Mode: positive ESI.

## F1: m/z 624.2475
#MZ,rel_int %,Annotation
70.0654,2,C4H8N+
138.0514,2,
217.1343,2,C13H17N2O+
283.0734,2,
285.1216,8,C14H18N2NaO3+
361.1306,2,
362.1163,2,
380.1261,15,
381.1286,2,
382.1753,8,
383.1762,2,
481.1888,13,C23H30N4NaO4S+ loss of C6H9NO3
482.1914,3,
527.1942,22,C24H32N4NaO6S+ loss of C5H7NO
528.1987,6,
529.1946,2,
622.0297,3,
624.2459,100,precursor
Assignment: Likely formula C29H39N5O7S ([M+Na]+, ion C29H39N5NaO7S+). tR 382 s.
Possible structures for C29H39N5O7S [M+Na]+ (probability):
- 0.15 CSCCC(NC(=O)C1CCC(=O)N1)C(=O)N1CCCC1C(=O)NC(Cc1ccccc1)C(=O)N1CCCC1C(=O)O (in silico)
- 0.85 none of these

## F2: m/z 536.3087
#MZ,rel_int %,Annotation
70.0653,29,C4H8N+
126.0555,4,C6H8NO2+
183.1133,6,C9H15N2O2+
229.1548,62,C11H21N2O3+
230.1579,7,
308.1603,5,C15H22N3O4+
326.2073,100,C16H28N3O4+
327.2104,17,
Assignment: Likely formula C26H41N5O7 ([M+H]+, ion C26H42N5O7+). Likely class: Polypeptides. tR 384 s.
Possible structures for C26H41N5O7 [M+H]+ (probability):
- 0.08 CC(C)CC(NC(=O)C1CCCN1C(=O)C1CCCN1C(=O)C(NC(=O)C1CCC(=O)N1)C(C)C)C(=O)O (in silico)
- 0.05 CCC(C)C(NC(=O)C1CCCN1C(=O)C1CCCN1C(=O)C(NC(=O)C1CCC(=O)N1)C(C)C)C(=O)O (in silico)
- 0.87 none of these

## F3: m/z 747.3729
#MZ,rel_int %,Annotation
70.0660,35,C4H8N+
86.0970,19,C5H12N+
116.0710,15,C5H10NO2+
136.0755,6,C8H10NO+
217.1339,5,C13H17N2O+
229.1560,3,
233.1286,100,C13H17N2O2+
234.1317,10,
261.1239,29,C14H17N2O3+
279.1349,10,C14H19N2O4+
372.1907,4,
376.1866,41,
377.1887,10,
604.3101,6,
632.3069,28,
633.3100,12,
747.3671,26,precursor
Assignment: Likely formula C39H50N6O9 ([M+H]+, ion C39H51N6O9+). Likely class: Polypeptides. tR 384 s.
Possible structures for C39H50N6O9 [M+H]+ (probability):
- 0.16 CC(C)CC(NC(=O)C(Cc1ccccc1)NC(=O)C1CCC(=O)N1)C(=O)N1CCCC1C(=O)NC(Cc1ccc(O)cc1)C(=O)N1CCCC1C(=O)O (in silico)
- 0.84 none of these

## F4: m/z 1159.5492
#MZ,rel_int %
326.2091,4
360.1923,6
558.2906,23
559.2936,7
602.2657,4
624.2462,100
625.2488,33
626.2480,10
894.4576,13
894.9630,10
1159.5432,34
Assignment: Unassigned. tR 385 s.

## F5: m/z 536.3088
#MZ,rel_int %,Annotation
70.0653,32,C4H8N+
98.0602,4,
126.0554,4,C6H8NO2+
183.1132,6,C9H15N2O2+
229.1551,64,C11H21N2O3+
230.1585,8,
308.1611,4,C15H22N3O4+
326.2076,100,C16H28N3O4+
327.2108,16,
536.3050,3,precursor
Assignment: Likely formula C26H41N5O7 ([M+H]+, ion C26H42N5O7+). tR 385 s.
Possible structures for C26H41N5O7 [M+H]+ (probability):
- 0.08 CC(C)CC(NC(=O)C1CCCN1C(=O)C1CCCN1C(=O)C(NC(=O)C1CCC(=O)N1)C(C)C)C(=O)O (in silico)
- 0.05 CCC(C)C(NC(=O)C1CCCN1C(=O)C1CCCN1C(=O)C(NC(=O)C1CCC(=O)N1)C(C)C)C(=O)O (in silico)
- 0.87 none of these

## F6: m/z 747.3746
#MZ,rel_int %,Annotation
70.0656,38,C4H8N+
86.0965,22,C5H12N+
116.0711,14,C5H10NO2+
136.0770,10,
183.1494,4,
217.1345,5,C13H17N2O+
233.1291,100,C13H17N2O2+
234.1322,17,
261.1234,32,C14H17N2O3+
262.1280,6,
279.1339,12,C14H19N2O4+
376.1873,53,C19H26N3O5+
377.1900,11,
469.2456,4,
604.3136,7,C33H42N5O6+ loss of C6H9NO3
632.3076,38,C34H42N5O7+ loss of C5H9NO2
633.3097,10,
747.3688,26,precursor
Assignment: Likely formula C39H50N6O9 ([M+H]+, ion C39H51N6O9+). Likely class: Polypeptides. tR 385 s.
Possible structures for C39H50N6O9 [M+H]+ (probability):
- 0.16 CC(C)CC(NC(=O)C(Cc1ccccc1)NC(=O)C1CCC(=O)N1)C(=O)N1CCCC1C(=O)NC(Cc1ccc(O)cc1)C(=O)N1CCCC1C(=O)O (in silico)
- 0.84 none of these

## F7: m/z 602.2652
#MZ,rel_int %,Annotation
70.0654,75,C4H8N+
116.0709,43,C5H10NO2+
120.0811,8,C8H10N+
167.0820,25,C8H11N2O2+
215.0853,9,
217.1340,100,C13H17N2O+
218.1372,14,
243.0802,8,
245.1290,21,C14H17N2O2+
257.0958,8,
263.1397,14,C14H19N2O3+
340.1330,16,C15H22N3O4S+
360.1919,61,
361.1952,13,
459.2059,19,C23H31N4O4S+ loss of C6H9NO3
487.2007,40,C24H31N4O5S+ loss of C5H9NO2
488.2038,11,
602.2634,45,precursor
Assignment: Likely formula C29H39N5O7S ([M+H]+, ion C29H40N5O7S+). Likely class: Polypeptides. tR 387 s.
Possible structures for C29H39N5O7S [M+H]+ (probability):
- 0.17 CSCCC(NC(=O)C1CCC(=O)N1)C(=O)N1CCCC1C(=O)NC(Cc1ccccc1)C(=O)N1CCCC1C(=O)O (in silico)
- 0.83 none of these

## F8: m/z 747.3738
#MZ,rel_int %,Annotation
70.0654,37,C4H8N+
86.0967,25,C5H12N+
116.0707,13,C5H10NO2+
136.0761,9,C8H10NO+
183.1492,4,
217.1335,4,C13H17N2O+
231.1116,3,
233.1287,100,C13H17N2O2+
234.1316,13,
261.1242,30,C14H17N2O3+
262.1268,5,
279.1340,11,C14H19N2O4+
376.1869,56,C19H26N3O5+
377.1908,11,
604.3131,5,C33H42N5O6+ loss of C6H9NO3
632.3077,34,C34H42N5O7+ loss of C5H9NO2
633.3112,11,
747.3698,30,precursor
Assignment: Likely formula C39H50N6O9 ([M+H]+, ion C39H51N6O9+). Likely class: Polypeptides. tR 387 s.
Possible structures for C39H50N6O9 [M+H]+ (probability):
- 0.16 CC(C)CC(NC(=O)C(Cc1ccccc1)NC(=O)C1CCC(=O)N1)C(=O)N1CCCC1C(=O)NC(Cc1ccc(O)cc1)C(=O)N1CCCC1C(=O)O (in silico)
- 0.84 none of these

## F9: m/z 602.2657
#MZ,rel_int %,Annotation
70.0654,79,C4H8N+
116.0710,43,C5H10NO2+
120.0810,9,C8H10N+
167.0819,27,C8H11N2O2+
215.0853,8,
217.1340,100,C13H17N2O+
218.1375,13,
243.0804,8,
245.1287,19,C14H17N2O2+
257.0957,8,
263.1396,16,C14H19N2O3+
340.1326,16,C15H22N3O4S+
360.1915,57,
361.1947,13,
459.2062,16,C23H31N4O4S+ loss of C6H9NO3
487.2004,36,
488.2050,9,
602.2634,40,precursor
Assignment: Likely formula C29H39N5O7S ([M+H]+, ion C29H40N5O7S+). Likely class: Polypeptides. tR 389 s.
Possible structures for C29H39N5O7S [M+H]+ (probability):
- 0.17 CSCCC(NC(=O)C1CCC(=O)N1)C(=O)N1CCCC1C(=O)NC(Cc1ccccc1)C(=O)N1CCCC1C(=O)O (in silico)
- 0.83 none of these

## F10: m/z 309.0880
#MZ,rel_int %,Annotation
128.1437,52,
156.0810,5,C11H10N+ loss of C6H3NO4
180.0803,5,C13H10N+ loss of C4H3NO4
183.0653,3,
205.0750,9,
206.0840,28,C14H10N2+•
207.0915,15,C14H11N2+ loss of C3H2O4
217.0763,4,C15H9N2+ loss of C2H4O4
232.0632,4,
234.0770,4,
235.0856,10,
263.0820,100,C16H11N2O2+ loss of CH2O2
264.0851,16,
281.0924,6,C16H13N2O3+ loss of CO
291.0767,30,C17H11N2O3+ loss of H2O
292.0781,4,
295.1071,6,
309.0870,58,precursor
Assignment: Likely formula C17H12N2O4 ([M+H]+, ion C17H13N2O4+). Likely class: Harmala alkaloids. tR 392 s.
Possible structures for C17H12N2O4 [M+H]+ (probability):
- 0.47 Flazin, O=C(O)c1cc2c([nH]c3ccccc32)c(-c2ccc(CO)o2)n1
- 0.10 Chaetominedione, O=c1[nH]c(=O)c(-c2ccc(CO)o2)c2[nH]c3ccccc3cc1-2
- 0.08 O=C(O)c1cccc2[nH]c(C=Cc3ccc4c(c3)OOC4)nc12
- 0.03 O=C1c2ncccc2-c2[nH]c(=O)c3cc(CO)c(CO)cc3c21
- 0.32 none of these

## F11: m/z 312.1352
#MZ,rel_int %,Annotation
128.1437,13,
129.0695,4,C10H9+ loss of C7H9N3O3
144.0799,3,
146.0604,8,C9H8NO+ loss of C8H10N2O2
156.0810,34,C11H10N+ loss of C6H8N2O3
157.0838,4,
168.0806,6,C12H10N+ loss of C5H8N2O3
170.0979,4,
180.0823,3,
182.0958,4,
188.0710,9,C11H10NO2+ loss of C6H8N2O
194.0971,10,C14H12N+ loss of C3H6N2O3
222.0918,5,C15H12NO+ loss of C2H6N2O2
223.0891,3,
241.0953,3,
295.1077,40,C17H15N2O3+ loss of NH3
296.1091,7,
312.1341,100,precursor
Assignment: Composition C17H18N3O3+; not identified further. tR 394 s.

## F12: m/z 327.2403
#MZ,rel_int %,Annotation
70.0653,20,C4H8N+
93.0703,5,C7H9+
112.0863,10,C5H10N3+
116.0714,12,C5H10NO2+
158.0923,12,C6H12N3O2+ loss of C10H19NO
175.1196,8,C6H15N4O2+ loss of C10H16O
310.2089,5,
327.2382,100,precursor
Assignment: Likely formula C16H30N4O3 ([M+H]+, ion C16H31N4O3+). Likely class: Carboxylic acids and derivatives. tR 394 s.

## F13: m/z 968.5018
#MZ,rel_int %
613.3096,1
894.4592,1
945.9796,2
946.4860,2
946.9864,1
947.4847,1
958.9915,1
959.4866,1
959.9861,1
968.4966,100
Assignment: Not annotated. tR 395 s.

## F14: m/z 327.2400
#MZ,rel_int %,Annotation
70.0652,23,C4H8N+
93.0714,5,
115.0868,8,C5H11N2O+
116.0712,19,C5H10NO2+
135.1168,6,C10H15+ loss of C6H16N4O3
158.0918,13,C6H12N3O2+ loss of C10H19NO
175.1178,9,
327.2390,100,precursor
Assignment: Likely formula C16H30N4O3 ([M+H]+, ion C16H31N4O3+). Likely class: Carboxylic acids and derivatives. tR 396 s.

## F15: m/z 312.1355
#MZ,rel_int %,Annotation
129.0714,4,
144.0806,3,C10H10N+ loss of C7H8N2O3
146.0606,7,C9H8NO+ loss of C8H10N2O2
156.0812,36,C11H10N+ loss of C6H8N2O3
157.0843,3,
168.0817,7,C12H10N+ loss of C5H8N2O3
170.0966,4,C12H12N+ loss of C5H6N2O3
180.0816,4,C13H10N+ loss of C4H8N2O3
188.0711,7,C11H10NO2+ loss of C6H8N2O
194.0968,12,C14H12N+ loss of C3H6N2O3
195.0952,4,
222.0923,5,C15H12NO+ loss of C2H6N2O2
223.0895,4,
223.1228,3,C15H15N2+ loss of C2H3NO3
249.1025,3,C16H13N2O+ loss of CH5NO2
295.1082,42,C17H15N2O3+ loss of NH3
296.1108,7,
312.1342,100,precursor
Assignment: Composition C17H18N3O3+; not identified further. tR 396 s.

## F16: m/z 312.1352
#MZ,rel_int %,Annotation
129.0701,5,C10H9+ loss of C7H9N3O3
130.0659,5,C9H8N+ loss of C8H10N2O3
144.0809,4,C10H10N+ loss of C7H8N2O3
146.0604,8,C9H8NO+ loss of C8H10N2O2
156.0811,43,C11H10N+ loss of C6H8N2O3
168.0810,7,C12H10N+ loss of C5H8N2O3
169.0773,5,C11H9N2+ loss of C6H9NO3
182.0957,5,
188.0710,9,C11H10NO2+ loss of C6H8N2O
194.0959,13,
195.0977,6,
196.0765,4,C13H10NO+ loss of C4H8N2O2
222.0924,5,C15H12NO+ loss of C2H6N2O2
223.0880,4,C14H11N2O+ loss of C3H7NO2
249.1025,5,C16H13N2O+ loss of CH5NO2
295.1083,50,C17H15N2O3+ loss of NH3
296.1130,9,
312.1343,100,precursor
Assignment: Composition C17H18N3O3+; not identified further. tR 398 s.

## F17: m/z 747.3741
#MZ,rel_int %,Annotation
70.0653,37,C4H8N+
86.0970,26,C5H12N+
116.0710,14,C5H10NO2+
136.0760,6,C8H10NO+
211.1442,4,
231.1136,3,
233.1292,100,C13H17N2O2+
234.1325,15,
261.1243,26,C14H17N2O3+
262.1279,5,
279.1348,9,C14H19N2O4+
372.1931,4,C20H26N3O4+
376.1870,34,C19H26N3O5+
377.1892,8,
604.3126,5,C33H42N5O6+ loss of C6H9NO3
632.3071,23,
633.3109,8,
747.3693,18,precursor
Assignment: Likely formula C39H50N6O9 ([M+H]+, ion C39H51N6O9+). tR 399 s.
Possible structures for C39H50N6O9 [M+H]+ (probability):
- 0.16 CC(C)CC(NC(=O)C(Cc1ccccc1)NC(=O)C1CCC(=O)N1)C(=O)N1CCCC1C(=O)NC(Cc1ccc(O)cc1)C(=O)N1CCCC1C(=O)O (in silico)
- 0.84 none of these

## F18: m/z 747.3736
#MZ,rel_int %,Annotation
70.0653,32,C4H8N+
86.0969,23,C5H12N+
116.0709,14,C5H10NO2+
136.0760,7,C8H10NO+
231.1130,3,
233.1289,100,C13H17N2O2+
234.1323,15,
261.1237,29,C14H17N2O3+
262.1270,3,
279.1340,11,C14H19N2O4+
376.1870,40,C19H26N3O5+
377.1897,8,
469.2452,3,
604.3100,4,
632.3069,23,
633.3091,9,
747.3692,20,precursor
Assignment: Likely formula C39H50N6O9 ([M+H]+, ion C39H51N6O9+). Likely class: Polypeptides. tR 400 s.
Possible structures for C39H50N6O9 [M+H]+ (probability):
- 0.16 CC(C)CC(NC(=O)C(Cc1ccccc1)NC(=O)C1CCC(=O)N1)C(=O)N1CCCC1C(=O)NC(Cc1ccc(O)cc1)C(=O)N1CCCC1C(=O)O (in silico)
- 0.84 none of these

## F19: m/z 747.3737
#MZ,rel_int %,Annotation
70.0653,38,C4H8N+
86.0966,24,C5H12N+
116.0708,14,C5H10NO2+
136.0762,6,C8H10NO+
233.1288,100,C13H17N2O2+
234.1317,13,
261.1237,27,C14H17N2O3+
262.1266,5,
279.1344,10,C14H19N2O4+
372.1929,3,
376.1866,38,C19H26N3O5+
377.1900,7,
469.2432,3,
604.3120,4,
632.3082,22,C34H42N5O7+ loss of C5H9NO2
633.3105,10,
747.3704,20,precursor
Assignment: Likely formula C39H50N6O9 ([M+H]+, ion C39H51N6O9+). Likely class: Polypeptides. tR 402 s.
Possible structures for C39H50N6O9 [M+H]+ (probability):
- 0.16 CC(C)CC(NC(=O)C(Cc1ccccc1)NC(=O)C1CCC(=O)N1)C(=O)N1CCCC1C(=O)NC(Cc1ccc(O)cc1)C(=O)N1CCCC1C(=O)O (in silico)
- 0.84 none of these

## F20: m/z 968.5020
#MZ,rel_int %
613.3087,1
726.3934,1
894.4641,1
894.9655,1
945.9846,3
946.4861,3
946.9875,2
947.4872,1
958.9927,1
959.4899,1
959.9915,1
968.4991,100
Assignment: No confident match or formula. tR 407 s.

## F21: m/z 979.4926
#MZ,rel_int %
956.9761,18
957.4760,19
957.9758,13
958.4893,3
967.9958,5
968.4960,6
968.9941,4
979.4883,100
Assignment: Not annotated. tR 408 s.

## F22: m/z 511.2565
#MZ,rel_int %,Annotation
70.0655,19,C4H8N+
116.0705,7,C5H10NO2+
130.0655,19,C9H8N+
227.1185,100,C14H15N2O+
228.1215,15,
229.1564,24,
235.1197,5,C11H15N4O2+
255.1132,89,C15H15N2O2+
256.1162,13,
283.1082,52,C16H15N2O3+
284.1105,8,
380.1606,16,C21H22N3O4+ loss of C6H13NO2
Assignment: Likely formula C27H34N4O6 ([M+H]+, ion C27H35N4O6+). tR 412 s.

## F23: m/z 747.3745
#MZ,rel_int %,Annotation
70.0654,38,C4H8N+
86.0968,23,C5H12N+
116.0711,14,C5H10NO2+
136.0764,7,C8H10NO+
211.1448,3,
231.1141,4,
233.1292,100,C13H17N2O2+
234.1323,15,
261.1238,29,C14H17N2O3+
262.1278,5,
279.1361,12,C15H15N6+
372.1938,3,
376.1873,38,C19H26N3O5+
377.1898,7,
604.3132,4,C33H42N5O6+ loss of C6H9NO3
632.3074,22,C34H42N5O7+ loss of C5H9NO2
633.3104,8,
747.3708,20,precursor
Assignment: Likely formula C39H50N6O9 ([M+H]+, ion C39H51N6O9+). Likely class: Polypeptides. tR 414 s.
Possible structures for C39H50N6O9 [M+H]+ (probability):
- 0.16 CC(C)CC(NC(=O)C(Cc1ccccc1)NC(=O)C1CCC(=O)N1)C(=O)N1CCCC1C(=O)NC(Cc1ccc(O)cc1)C(=O)N1CCCC1C(=O)O (in silico)
- 0.84 none of these

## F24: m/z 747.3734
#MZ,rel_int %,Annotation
70.0654,35,C4H8N+
86.0969,23,C5H12N+
116.0708,14,C5H10NO2+
136.0760,7,C8H10NO+
211.1434,3,
233.1288,100,C13H17N2O2+
234.1321,15,
261.1238,27,C14H17N2O3+
262.1274,4,
279.1346,10,C14H19N2O4+
376.1868,41,C19H26N3O5+
377.1898,9,
469.2466,3,
604.3126,4,
632.3069,24,
633.3106,9,
747.3692,18,precursor
Assignment: Likely formula C39H50N6O9 ([M+H]+, ion C39H51N6O9+). Likely class: Polypeptides. tR 416 s.
Possible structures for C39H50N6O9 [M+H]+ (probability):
- 0.16 CC(C)CC(NC(=O)C(Cc1ccccc1)NC(=O)C1CCC(=O)N1)C(=O)N1CCCC1C(=O)NC(Cc1ccc(O)cc1)C(=O)N1CCCC1C(=O)O (in silico)
- 0.84 none of these

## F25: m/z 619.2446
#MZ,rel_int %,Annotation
70.0652,100,C4H8N+
71.0681,4,
116.0711,47,C5H10NO2+
214.0544,8,C9H12NO3S+
217.1328,16,
232.0640,49,C9H14NO4S+
233.0668,7,
245.1287,6,C14H17N2O2+
260.0586,10,
263.1375,4,
357.1117,96,C15H21N2O6S+
358.1140,17,
359.1092,6,C14H19N2O9+
360.1923,11,C19H26N3O4+
476.1844,9,
504.1798,64,C24H30N3O7S+ loss of C5H9NO2
505.1830,19,
619.2413,30,precursor
Assignment: Likely formula C29H38N4O9S ([M+H]+, ion C29H39N4O9S+). Likely class: Carboxylic acids and derivatives. tR 416 s.

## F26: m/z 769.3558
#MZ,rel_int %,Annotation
70.0654,4,C4H8N+
120.0805,2,C8H10N+
167.0816,3,C8H11N2O2+
217.1336,7,C13H17N2O+
233.1297,2,
245.1280,5,C12H15N5O+•
263.1396,2,C14H19N2O3+
332.1611,2,C17H22N3O4+
360.1905,4,C17H27N3NaO4+
396.2104,19,
397.2144,4,
398.1689,3,
509.2361,2,C22H33N6O8+
626.2947,3,C33H41N5NaO6+ loss of C6H9NO3
672.3005,9,C34H43N5NaO8+ loss of C5H7NO
673.3046,4,
767.3426,6,
769.3522,100,precursor
Assignment: Likely formula C39H50N6O9 ([M+Na]+, ion C39H50N6NaO9+). Likely class: Polypeptides. This ion alone may not settle the call. tR 416 s.

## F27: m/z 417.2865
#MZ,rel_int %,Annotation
70.0653,6,C4H8N+
110.0715,29,C5H8N3+
162.1031,4,C9H12N3+
166.0611,4,C7H8N3O2+
207.1243,6,C10H15N4O+
217.1089,3,
235.1193,75,C11H15N4O2+ loss of C12H22O
236.1232,11,
417.2860,100,precursor
Assignment: Composition C23H37N4O3+; not identified further. tR 418 s.
Possible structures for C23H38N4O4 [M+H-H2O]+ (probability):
- 0.23 CCCCCCCCCCCC(=O)NC(Cc1cnc[nH]1)C(=O)N1CCCC1C(=O)O (in silico)
- 0.77 none of these

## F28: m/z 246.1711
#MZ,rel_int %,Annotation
69.0701,21,C5H9+ loss of C7H15NO4
76.0393,77,C2H6NO2+ loss of C10H18O2
79.0539,12,C6H7+ loss of C6H17NO4
81.0698,6,C6H9+ loss of C6H15NO4
83.0859,23,C6H11+ loss of C6H13NO4
93.0702,24,C7H9+ loss of C5H15NO4
95.0853,13,C7H11+ loss of C5H13NO4
97.0648,22,C6H9O+ loss of C6H15NO3
107.0857,17,C8H11+ loss of C4H13NO4
109.1014,6,C8H13+ loss of C4H11NO4
120.0811,8,
135.1168,66,C10H15+ loss of C2H9NO4
153.1273,52,C10H17O+ loss of C2H7NO3
154.1307,7,
182.1539,7,C11H20NO+ loss of CH2O2 + H2O
228.1596,100,C12H22NO3+ loss of H2O
229.1623,17,
246.1691,17,precursor
Assignment: [M+H]+ of 3-hydroxydecanoyl glycine (C12H23NO4); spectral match. O=C(O)CNC(=O)CC(O)CCCCCCC. tR 419 s.

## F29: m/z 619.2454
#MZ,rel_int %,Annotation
70.0652,100,C4H8N+
116.0709,49,C5H10NO2+
214.0525,7,
217.1332,17,C13H17N2O+
232.0640,58,C9H14NO4S+
233.0691,6,
245.1286,5,C14H17N2O2+
260.0580,7,
263.1386,4,
357.1111,91,
358.1154,13,
359.1108,5,
360.1919,10,C19H26N3O4+
476.1832,9,C26H26N3O6+ loss of C3H13NO3S
504.1798,71,C24H30N3O7S+ loss of C5H9NO2
505.1810,18,
506.1839,4,
619.2421,28,precursor
Assignment: Likely formula C29H38N4O9S ([M+H]+, ion C29H39N4O9S+). tR 419 s.

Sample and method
Organism: Burkholderia
Acquired on: impact
Time: 24 h
Strain: Burkholderia multivorans CF-1
Extract: solid-phase extraction
Medium: LB
Title: Burkholderia trimethoprim LB
